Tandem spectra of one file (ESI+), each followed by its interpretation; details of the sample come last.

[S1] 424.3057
+++ above 20% of base peak:
74.0970 [C4H12N+]
++ 5-20%:
57.0706 [C4H9+], 308.2059, 116.1040, 61.9534
Assignment: Composition C24H42NO5+; not identified further. Estimated probability 0.90. Retention time: 5.8 min.

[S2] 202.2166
+++ above 20% of base peak:
202.2163 [C12H28NO+ precursor]
++ 5-20%:
57.0703 [C4H9+], 62.0606 [C2H8NO+], 184.1115, 184.2055 [C12H26N+ loss of H2O], 105.0702, 172.1113, 131.1559
+ below 5%:
60.9805
Assignment: Composition C12H28NO+; not identified further. Estimated probability 0.97. Retention time: 4.0 min.

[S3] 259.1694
+++ above 20% of base peak:
241.1586 [C17H21O+ loss of H2O], 133.1012 [C10H13+], 129.0698 [C10H9+], 218.8342, 171.1170 [C13H15+ loss of C4H8O2]
++ 5-20%:
213.1635 [C16H21+ loss of CH2O2], 163.1121 [C11H15O+ loss of C6H8O], 111.0444 [C6H7O2+], 129.0542, 101.0600 [C5H9O2+], 143.0854 [C11H11+], 149.0962 [C10H13O+], 57.0705 [C4H9+], 241.1934
Assignment: Composition C17H23O2+; not identified further. Estimated probability 0.99. Retention time: 5.8 min.

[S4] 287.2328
+++ above 20% of base peak:
86.0969 [C5H12N+], 72.0814 [C4H10N+], 174.1484 [C9H20NO2+]
++ 5-20%:
224.8032
+ below 5%:
93.9760, 92.0325
Assignment: C15H31N2O3+; most likely C15H30N2O3 as [M+H]+. No structure assigned. Class: Carboxylic acids and derivatives. Estimated probability 0.96. Retention time: 3.6 min.

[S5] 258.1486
+++ above 20% of base peak:
258.1487 [C16H20NO2+ precursor], 212.1431 [C15H18N+ loss of CH2O2], 156.0806 [C11H10N+], 144.0806 [C10H10N+], 143.0729 [C10H9N+•]
++ 5-20%:
170.0972 [C12H12N+ loss of C4H8O2], 69.0704 [C5H9+], 202.0864 [C12H12NO2+ loss of C4H8], 146.0599 [C9H8NO+], 57.0704 [C4H9+], 212.1663
+ below 5%:
71.0860 [C5H11+], 174.9633, 203.2261
Assignment: C16H20NO2+; most likely C16H19NO2 as [M+H]+. No structure assigned. Class: Carboxylic acids and derivatives. Estimated probability 0.98. Retention time: 5.4 min.
Chance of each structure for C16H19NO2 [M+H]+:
4-methyl-2-(naphthalen-2-ylamino)pentanoic acid, CC(C)CC(Nc1ccc2ccccc2c1)C(=O)O 16%
other 84%

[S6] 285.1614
+++ above 20% of base peak:
173.0362 [C7H10O3P+], 57.0706 [C4H9+], 229.0986 [C11H18O3P+ loss of C4H8]
++ 5-20%:
95.0495, 218.8125
+ below 5%:
147.1166 [C11H15+], 218.7865, 91.0549, 164.0132
Assignment: C15H26O3P+; most likely C15H25O3P as [M+H]+. No structure assigned. Class: Benzene and substituted derivatives. Estimated probability 0.97. Retention time: 5.7 min.
Chance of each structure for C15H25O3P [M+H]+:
(2,4-ditert-butylphenoxy)-methylphosphinic acid, CC(C)(C)c1ccc(OP(C)(=O)O)c(C(C)(C)C)c1 32%
(2,4-ditert-butylphenyl) methyl hydrogen phosphite, COP(O)Oc1ccc(C(C)(C)C)cc1C(C)(C)C 18%
other 50%

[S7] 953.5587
+++ above 20% of base peak:
445.2321, 488.2762, 325.2725 [C18H38NaO3+]
++ 5-20%:
427.2200, 120.9666, 195.0031, 224.8381, 800.7906, 429.2296, 713.0754, 309.7935, 159.1606, 624.1200
Assignment: Composition C44H88N2NaO14P2+; not identified further. Class: Glycerophospholipids. Estimated probability 0.90. Retention time: 5.5 min.

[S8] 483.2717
+++ above 20% of base peak:
311.2583 [C19H35O3+], 155.0103 [C3H8O5P+]
++ 5-20%:
69.0704 [C5H9+], 81.0704 [C6H9+], 83.0860 [C6H11+], 95.0856 [C7H11+], 67.0548 [C5H7+], 55.0549 [C4H7+], 98.9845 [H4O4P+], 97.1014 [C7H13+], 135.1170 [C10H15+], 121.1011 [C9H13+], 186.7927
+ below 5%:
57.0342 [C3H5O+]
Assignment: C22H44O9P+; most likely C22H43O9P as [M+H]+. No structure assigned. Class: Glycerophospholipids. Estimated probability 0.96. Retention time: 5.4 min.

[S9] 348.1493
+++ above 20% of base peak:
348.1487 [C24H18N3+ precursor]
++ 5-20%:
231.0916 [C16H11N2+], 232.0998 [C16H12N2+•], 256.0992 [C18H12N2+•], 224.8033
+ below 5%:
255.0902, 116.0724, 259.0546
Assignment: C24H18N3+; most likely C24H17N3 as [M+H]+. No structure assigned. Class: Indoles and derivatives. Estimated probability 0.93. Retention time: 3.9 min.
Chance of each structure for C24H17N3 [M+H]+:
2,3-bis(1H-indol-2-yl)-1H-indole, c1ccc2[nH]c(-c3[nH]c4ccccc4c3-c3cc4ccccc4[nH]3)cc2c1 10%
2,3-bis(1H-indol-3-yl)-1H-indole, c1ccc2c(-c3[nH]c4ccccc4c3-c3c[nH]c4ccccc34)c[nH]c2c1 10%
2,6-bis(1H-indol-2-yl)-1H-indole, c1ccc2[nH]c(-c3ccc4cc(-c5cc6ccccc6[nH]5)[nH]c4c3)cc2c1 9%
2-(5,12-dihydroindolo[3,2-c]carbazol-6-yl)aniline, Nc1ccccc1-c1cc2c3ccccc3[nH]c2c2c1[nH]c1ccccc12 5%
3,5-bis(1H-indol-2-yl)-1H-indole, c1ccc2[nH]c(-c3ccc4[nH]cc(-c5cc6ccccc6[nH]5)c4c3)cc2c1 4%
other 62%

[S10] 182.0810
+++ above 20% of base peak:
165.0545 [C9H9O3+ loss of NH3], 139.9823, 116.9664
++ 5-20%:
182.0803 [C9H12NO3+ precursor], 164.1071, 156.9973, 122.0600 [C7H8NO+ loss of C2H4O2]
+ below 5%:
116.9578, 80.9458, 94.0655, 84.0810, 126.9498, 132.8293
Assignment: Composition C9H12NO3+; not identified further. Estimated probability 0.98. Retention time: 1.6 min.

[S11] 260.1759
+++ above 20% of base peak:
70.0406
++ 5-20%:
91.0546 [C7H7+], 260.1766 [C15H22N3O+ precursor]
+ below 5%:
131.0857, 119.0855, 201.8694, 193.8957, 146.8672, 54.0375
Assignment: C15H22N3O+; most likely C15H21N3O as [M+H]+. No structure assigned. Class: Benzene and substituted derivatives. Estimated probability 0.99. Retention time: 4.6 min.

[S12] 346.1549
+++ above 20% of base peak:
130.0652 [C9H8N+], 201.1022 [C12H13N2O+], 229.0971 [C13H13N2O2+], 245.1068 [C17H13N2+], 253.0966 [C15H13N2O2+ loss of C6H7N], 144.0447 [C9H6NO+], 211.0865 [C13H11N2O+]
++ 5-20%:
210.0781 [C13H10N2O+•], 346.1564 [C21H20N3O2+ precursor], 273.1019 [C18H13N2O+ loss of C3H7NO], 241.0973 [C14H13N2O2+], 146.0595 [C9H8NO+], 159.0908, 118.0647 [C8H8N+]
Assignment: C21H20N3O2+; most likely C21H19N3O2 as [M+H]+. No structure assigned. Estimated probability 0.91. Retention time: 3.9 min.

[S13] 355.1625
+++ above 20% of base peak:
204.0631 [C9H11NNaO3+]
++ 5-20%:
271.0691 [C12H12N2NaO4+ loss of C6H12], 218.9205
+ below 5%:
355.1608 [C18H24N2NaO4+ precursor], 91.0576, 73.0475, 177.7870
Assignment: Isoxaben, CCC(C)(CC)c1cc(NC(=O)c2c(OC)cccc2OC)on1; C18H24N2O4, [M+Na]+. No standard was run. Class: Benzene and substituted derivatives. Estimated probability 0.91. Retention time: 5.3 min.
Chance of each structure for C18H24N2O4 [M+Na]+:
Isoxaben, CCC(C)(CC)c1cc(NC(=O)c2c(OC)cccc2OC)on1 91%
other 9%

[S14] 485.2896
+++ above 20% of base peak:
133.1012 [C10H13+], 105.0701 [C8H9+]
++ 5-20%:
91.0547 [C7H7+]
+ below 5%:
147.0803 [C10H11O+], 149.0961 [C10H13O+]
Assignment: Level 3: C29H40O6 | [M+H]+ | CCCc1ccc(C2OC(C(O)CO)C3OC(c4ccc(CCC)cc4)OC(CCC)C3O2)cc1 or isomer. Belongs to Benzenoids > Benzene and substituted derivatives. Retention time: 5.9 min.

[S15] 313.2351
+++ above 20% of base peak:
313.2339 [C16H34NaO4+ precursor], 57.0706 [C4H9+], 71.0861 [C5H11+], 267.2096
++ 5-20%:
147.1167 [C11H15+], 218.9940, 95.0857 [C7H11+], 211.1473, 85.1017 [C6H13+], 225.1631, 169.1012, 57.0341 [C3H5O+], 69.0705 [C5H9+], 173.1325
Assignment: C16H34NaO4+; most likely C16H34O4 as [M+Na]+. No structure assigned. Class: Organooxygen compounds. Another ion of the same compound would help confirm this. Estimated probability 0.90. Retention time: 5.6 min.

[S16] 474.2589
+++ above 20% of base peak:
311.2578 [C19H35O3+], 120.9663, 164.0083 [C2H8NNaO4P+], 431.2168 [C19H37NaO7P+ loss of C2H5N]
++ 5-20%:
69.0705 [C5H9+], 83.0860 [C6H11+], 81.0704 [C6H9+], 95.0859 [C7H11+], 97.1015 [C7H13+], 121.1016 [C9H13+], 135.1169 [C10H15+], 333.2408 [C19H34NaO3+], 57.0342 [C3H5O+], 67.0549 [C5H7+]
Assignment: C21H42NNaO7P+; most likely C21H42NO7P as [M+Na]+. No structure assigned. Class: Glycerophospholipids. Estimated probability 0.99. Retention time: 5.3 min.

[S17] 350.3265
+++ above 20% of base peak:
89.0602, 151.0964 [C6H15O4+]
++ 5-20%:
133.0859, 57.0705 [C4H9+], 303.3202
+ below 5%:
60.0214, 265.1590, 71.0858 [C5H11+], 60.8881, 63.9418
Assignment: C19H44NO4+; most likely C19H40O4 as [M+NH4]+. No structure assigned. Class: Organooxygen compounds. Estimated probability 0.93. Retention time: 6.1 min.
Chance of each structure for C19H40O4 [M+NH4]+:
2-[2-(2-tridecoxyethoxy)ethoxy]ethanol, CCCCCCCCCCCCCOCCOCCOCCO 50%
2-[2-(2-tridecan-2-yloxyethoxy)ethoxy]ethanol, CCCCCCCCCCCC(C)OCCOCCOCCO 9%
other 41%

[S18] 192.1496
+++ above 20% of base peak:
192.1495 [C11H18N3+ precursor], 175.1227 [C11H15N2+ loss of NH3], 109.0763 [C6H9N2+ loss of C5H9N], 84.0814 [C5H10N+]
++ 5-20%:
123.0915 [C7H11N2+ loss of C4H7N], 147.0913 [C9H11N2+ loss of C2H7N], 163.1232 [C10H15N2+ loss of CH3N], 174.1488
+ below 5%:
156.8191, 62.8939
Assignment: C11H18N3+; most likely C11H17N3 as [M+H]+. No structure assigned. Estimated probability 0.98. Retention time: 1.0 min.

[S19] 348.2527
+++ above 20% of base peak:
348.2529 [C21H34NO3+ precursor], 330.2427 [C21H32NO2+ loss of H2O], 152.0705 [C8H10NO2+], 168.1021 [C9H14NO2+], 109.0651 [C7H9O+], 126.0913 [C7H12NO+], 84.0811 [C5H10N+]
++ 5-20%:
219.7754, 96.0811 [C6H10N+], 81.0702 [C6H9+], 95.0860 [C7H11+], 69.0705 [C5H9+], 303.3279, 107.0861 [C8H11+]
Assignment: Composition C21H34NO3+; not identified further. Estimated probability 1.00. Retention time: 5.1 min.

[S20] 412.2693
+++ above 20% of base peak:
126.0550 [C6H8NO2+], 168.0656 [C8H10NO3+]
++ 5-20%:
98.0604 [C5H8NO+], 124.0394 [C6H6NO2+], 138.0545 [C7H8NO2+], 108.0442 [C6H6NO+], 96.0449 [C5H6NO+]
+ below 5%:
186.0750, 84.0446 [C4H6NO+], 224.8151, 367.6897, 333.3011, 109.0287, 65.0197
Assignment: Composition C22H38NO6+; not identified further. Estimated probability 0.99. Retention time: 5.2 min.

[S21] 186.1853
+++ above 20% of base peak:
186.1855 [C11H24NO+ precursor], 55.0549 [C4H7+], 69.0704 [C5H9+], 84.0815 [C5H10N+], 70.0655 [C4H8N+], 83.0858 [C6H11+]
++ 5-20%:
57.0705 [C4H9+], 97.1013 [C7H13+ loss of C4H11NO], 79.1070, 77.1100, 162.0039
Assignment: C11H24NO+; most likely C11H23NO as [M+H]+. No structure assigned. Estimated probability 0.96. Retention time: 5.8 min.

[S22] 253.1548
+++ above 20% of base peak:
141.1022 [C7H13N2O+], 253.1561 [C13H21N2O3+ precursor], 235.1441 [C13H19N2O2+ loss of H2O]
++ 5-20%:
57.0706 [C4H9+], 121.0648 [C8H9O+], 133.0755 [C8H9N2+], 225.1590 [C12H21N2O2+ loss of CO], 179.0813 [C9H11N2O2+ loss of C4H10O], 141.0544 [C7H9O3+], 224.8156
+ below 5%:
131.9112, 124.0759 [C7H10NO+], 182.7817
Assignment: C13H21N2O3+; most likely C13H20N2O3 as [M+H]+. No structure assigned. Estimated probability 0.88. Retention time: 3.4 min.
Chance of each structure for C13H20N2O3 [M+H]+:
CC(C)(C)c1cc(NC(=O)C2CCOCC2)no1 (in silico) 15%
CC1C(=O)N(c2cc(C(C)(C)C)on2)C(O)C1C 6%
other 79%

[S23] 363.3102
+++ above 20% of base peak:
89.0601, 133.0862, 90.9772, 195.1224 [C8H19O5+]
++ 5-20%:
220.1928, 107.0704 [C4H11O3+], 158.9638
+ below 5%:
57.0707, 177.1122, 134.0856, 310.7379
Assignment: C20H43O5+; most likely C20H42O5 as [M+H]+. No structure assigned. Class: Organooxygen compounds. Estimated probability 0.97. Retention time: 5.9 min.
Chance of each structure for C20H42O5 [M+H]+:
3,6,9,12-Tetraoxatetracosan-1-ol, CCCCCCCCCCCCOCCOCCOCCOCCO 30%
2-[2-[2-[2-(3-methylundecoxy)ethoxy]ethoxy]ethoxy]ethanol, CCCCCCCCC(C)CCOCCOCCOCCOCCO 3%
2-[2-[2-(2-dodecan-2-yloxyethoxy)ethoxy]ethoxy]ethanol, CCCCCCCCCCC(C)OCCOCCOCCOCCO 3%
other 64%

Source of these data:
Source: Escherichia coli
MS platform: Q Exactive HF
Preparation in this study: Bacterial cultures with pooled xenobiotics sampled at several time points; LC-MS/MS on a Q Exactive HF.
Method: Q Exactive HF
Time: time point 6
Dataset: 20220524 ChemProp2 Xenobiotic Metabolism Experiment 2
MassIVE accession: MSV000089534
